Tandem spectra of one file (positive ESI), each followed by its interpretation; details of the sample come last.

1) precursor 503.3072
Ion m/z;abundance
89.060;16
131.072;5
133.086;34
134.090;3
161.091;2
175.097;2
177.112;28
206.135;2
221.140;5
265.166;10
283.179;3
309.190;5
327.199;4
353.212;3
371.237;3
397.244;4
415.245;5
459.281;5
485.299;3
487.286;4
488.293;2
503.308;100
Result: Ion formula C22H47O12+; adduct and structure open. Likely class: Organooxygen compounds. Eluted at 168 s.

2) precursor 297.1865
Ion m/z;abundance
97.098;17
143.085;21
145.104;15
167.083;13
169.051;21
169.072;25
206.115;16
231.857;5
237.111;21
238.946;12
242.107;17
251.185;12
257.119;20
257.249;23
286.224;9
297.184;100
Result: No annotation. Eluted at 260 s.

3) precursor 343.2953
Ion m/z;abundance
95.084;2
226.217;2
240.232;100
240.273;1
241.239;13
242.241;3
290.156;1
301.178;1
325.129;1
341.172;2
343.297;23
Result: Ion formula C19H39N2O3+; adduct and structure open. Likely class: Carboxylic acids and derivatives. Eluted at 281 s.

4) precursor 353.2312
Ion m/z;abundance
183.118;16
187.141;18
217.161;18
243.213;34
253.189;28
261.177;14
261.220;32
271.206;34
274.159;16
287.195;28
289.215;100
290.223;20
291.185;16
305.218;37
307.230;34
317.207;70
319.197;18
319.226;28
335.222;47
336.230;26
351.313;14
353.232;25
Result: Ion formula C20H33O5+; adduct and structure open. Eluted at 270 s.

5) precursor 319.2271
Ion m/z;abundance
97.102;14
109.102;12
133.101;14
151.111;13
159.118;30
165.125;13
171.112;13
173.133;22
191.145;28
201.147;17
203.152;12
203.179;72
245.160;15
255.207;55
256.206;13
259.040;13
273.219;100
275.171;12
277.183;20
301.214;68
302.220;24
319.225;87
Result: Ion formula C20H31O3+; adduct and structure open. Eluted at 255 s.

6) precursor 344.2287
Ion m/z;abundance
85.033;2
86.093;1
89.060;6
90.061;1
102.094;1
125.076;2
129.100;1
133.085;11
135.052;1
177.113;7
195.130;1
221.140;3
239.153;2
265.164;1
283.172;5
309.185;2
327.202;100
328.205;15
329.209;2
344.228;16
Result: C14H30O8, seen as [M+NH4]+; assigned to heptaethylene glycol, OCCOCCOCCOCCOCCOCCOCCO. Likely class: Organooxygen compounds. Eluted at 134 s.
Candidates for C14H30O8 [M+NH4]+, with the chance of each: heptaethylene glycol, OCCOCCOCCOCCOCCOCCOCCO, p=0.97 | not listed, p=0.03

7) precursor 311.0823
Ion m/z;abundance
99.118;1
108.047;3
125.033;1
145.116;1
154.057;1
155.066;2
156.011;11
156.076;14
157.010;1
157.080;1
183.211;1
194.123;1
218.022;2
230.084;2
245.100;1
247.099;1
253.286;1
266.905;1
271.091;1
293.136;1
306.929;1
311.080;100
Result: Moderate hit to Sulfadimethoxine, COc1cc(NS(=O)(=O)c2ccc(N)cc2)nc(OC)n1; C12H14N4O4S as [M+H]+. The formula is firmer than the structure. Alternative with the same formula: Sulfadoxine (COc1ncnc(NS(=O)(=O)c2ccc(N)cc2)c1OC). Eluted at 210 s.

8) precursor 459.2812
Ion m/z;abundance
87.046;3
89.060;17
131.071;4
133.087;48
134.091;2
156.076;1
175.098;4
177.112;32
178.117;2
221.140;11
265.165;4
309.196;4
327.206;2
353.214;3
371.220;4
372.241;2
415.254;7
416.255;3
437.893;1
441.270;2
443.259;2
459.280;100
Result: Level 3: C20H42O11 | [M+H]+ | decaethylene glycol or isomer | OCCOCCOCCOCCOCCOCCOCCOCCOCCOCCO. Eluted at 162 s.

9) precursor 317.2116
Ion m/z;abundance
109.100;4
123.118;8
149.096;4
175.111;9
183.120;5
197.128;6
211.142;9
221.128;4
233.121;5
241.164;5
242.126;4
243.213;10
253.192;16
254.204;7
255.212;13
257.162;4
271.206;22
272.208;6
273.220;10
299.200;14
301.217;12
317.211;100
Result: Ion formula C20H29O3+; adduct and structure open. Eluted at 269 s.

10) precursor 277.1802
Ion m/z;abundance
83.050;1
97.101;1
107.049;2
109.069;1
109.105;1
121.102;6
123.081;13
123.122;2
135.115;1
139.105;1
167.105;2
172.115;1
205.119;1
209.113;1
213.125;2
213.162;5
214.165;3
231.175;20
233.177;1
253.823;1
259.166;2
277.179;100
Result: Ion formula C17H25O3+; adduct and structure open. Eluted at 257 s.

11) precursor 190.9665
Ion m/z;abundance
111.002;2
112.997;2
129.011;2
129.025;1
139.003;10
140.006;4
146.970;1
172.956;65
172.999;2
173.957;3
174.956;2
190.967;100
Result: C7H5Cl2O2+; most likely C7H4Cl2O2 as [M+H]+. No structure assigned. Likely class: Benzene and substituted derivatives. Eluted at 240 s.
Candidates for C7H4Cl2O2 [M+H]+, with the chance of each: 2,4-Dichlorobenzoic acid, O=C(O)c1ccc(Cl)cc1Cl, p=0.19 | 2,6-dichlorobenzoic acid, O=C(O)c1c(Cl)cccc1Cl, p=0.17 | 3,4-dichlorobenzoic acid, O=C(O)c1ccc(Cl)c(Cl)c1, p=0.07 | 2,5-dichlorobenzoic acid, O=C(O)c1cc(Cl)ccc1Cl, p=0.05 | not listed, p=0.52

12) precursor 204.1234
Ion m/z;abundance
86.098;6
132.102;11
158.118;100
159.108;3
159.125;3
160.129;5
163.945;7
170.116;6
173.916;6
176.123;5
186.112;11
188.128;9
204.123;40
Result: Ion formula C9H18NO4+; adduct and structure open. Likely class: Carboxylic acids and derivatives. Eluted at 159 s.

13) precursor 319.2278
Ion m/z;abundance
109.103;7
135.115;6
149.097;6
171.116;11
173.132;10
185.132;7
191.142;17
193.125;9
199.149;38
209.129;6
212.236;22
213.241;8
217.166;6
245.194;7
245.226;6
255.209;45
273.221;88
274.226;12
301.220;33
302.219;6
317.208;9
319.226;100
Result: Ion formula C20H31O3+; adduct and structure open. Eluted at 289 s.

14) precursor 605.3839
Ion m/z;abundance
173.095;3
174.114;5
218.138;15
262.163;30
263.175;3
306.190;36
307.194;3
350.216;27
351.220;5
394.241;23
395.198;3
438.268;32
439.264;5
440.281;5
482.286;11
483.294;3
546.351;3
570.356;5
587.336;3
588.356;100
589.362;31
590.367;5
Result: Ion formula C26H57N2O13+; adduct and structure open. This ion alone may not settle the call. Eluted at 171 s.

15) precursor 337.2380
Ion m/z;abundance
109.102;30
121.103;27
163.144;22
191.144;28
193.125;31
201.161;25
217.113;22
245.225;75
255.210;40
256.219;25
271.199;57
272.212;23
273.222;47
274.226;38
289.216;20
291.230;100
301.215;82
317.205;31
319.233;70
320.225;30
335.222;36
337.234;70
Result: C20H33O4+; most likely C20H32O4 as [M+H]+. No structure assigned. Eluted at 288 s.

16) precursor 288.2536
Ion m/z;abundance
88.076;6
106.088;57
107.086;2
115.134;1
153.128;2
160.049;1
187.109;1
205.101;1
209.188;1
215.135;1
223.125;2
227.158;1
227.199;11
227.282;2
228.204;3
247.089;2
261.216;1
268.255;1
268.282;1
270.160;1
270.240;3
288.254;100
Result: [M+H]+ of C16H33NO3: Lauryl diethanolamide, CCCCCCCCCCCC(=O)N(CCO)CCO, or an isomer much like it. Eluted at 315 s.
Candidates for C16H33NO3 [M+H]+, with the chance of each: Lauryl diethanolamide, CCCCCCCCCCCC(=O)N(CCO)CCO, p=0.15 | not listed, p=0.85

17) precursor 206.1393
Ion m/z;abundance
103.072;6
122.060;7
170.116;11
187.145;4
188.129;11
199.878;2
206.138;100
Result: Ion formula C9H20NO4+; adduct and structure open. Eluted at 315 s.
Candidates for C9H19NO4 [M+H]+, with the chance of each: Dexpanthenol, CC(C)(CO)C(O)C(=O)NCCCO, p=0.07 | 2-(hydroxymethyl)-6-propylpiperidine-3,4,5-triol, CCCC1NC(CO)C(O)C(O)C1O, p=0.05 | not listed, p=0.88

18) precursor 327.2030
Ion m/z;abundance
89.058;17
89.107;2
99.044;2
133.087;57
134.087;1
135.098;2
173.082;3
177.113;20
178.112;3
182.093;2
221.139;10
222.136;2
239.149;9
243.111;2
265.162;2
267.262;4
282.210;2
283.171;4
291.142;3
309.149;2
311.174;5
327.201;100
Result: C14H30O8, seen as [M+H]+; assigned to heptaethylene glycol, OCCOCCOCCOCCOCCOCCOCCO. Likely class: Organooxygen compounds. Eluted at 140 s.
Candidates for C14H30O8 [M+H]+, with the chance of each: heptaethylene glycol, OCCOCCOCCOCCOCCOCCOCCO, p=0.93 | not listed, p=0.07

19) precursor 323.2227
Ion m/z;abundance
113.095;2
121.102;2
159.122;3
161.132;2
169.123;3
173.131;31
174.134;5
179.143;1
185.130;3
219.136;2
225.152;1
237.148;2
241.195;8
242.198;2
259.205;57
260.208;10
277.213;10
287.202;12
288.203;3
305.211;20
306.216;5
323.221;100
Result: Tentative composition C19H31O4+. Eluted at 288 s.

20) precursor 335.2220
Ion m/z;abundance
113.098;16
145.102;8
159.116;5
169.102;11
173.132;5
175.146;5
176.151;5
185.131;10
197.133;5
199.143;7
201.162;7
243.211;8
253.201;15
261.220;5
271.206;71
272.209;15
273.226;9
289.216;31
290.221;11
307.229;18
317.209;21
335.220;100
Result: C20H31O4+; most likely C20H30O4 as [M+H]+. No structure assigned. Eluted at 293 s.
Candidates for C20H30O4 [M+H]+, with the chance of each: CC(C)C12CCC3(CCC4C(C)(C(=O)O)CCCC4(C)C3=O)C1O2, p=0.06 | CC(C)C(=O)CCC1C(C=O)=CCC2C(C)(C(=O)O)CCCC12C, p=0.04 | not listed, p=0.90

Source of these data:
Source: Homo sapiens
Acquired on: maXis
Preparation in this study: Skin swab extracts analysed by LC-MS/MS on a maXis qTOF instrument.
Sample: material: skin swab extract
Title: skin swabs
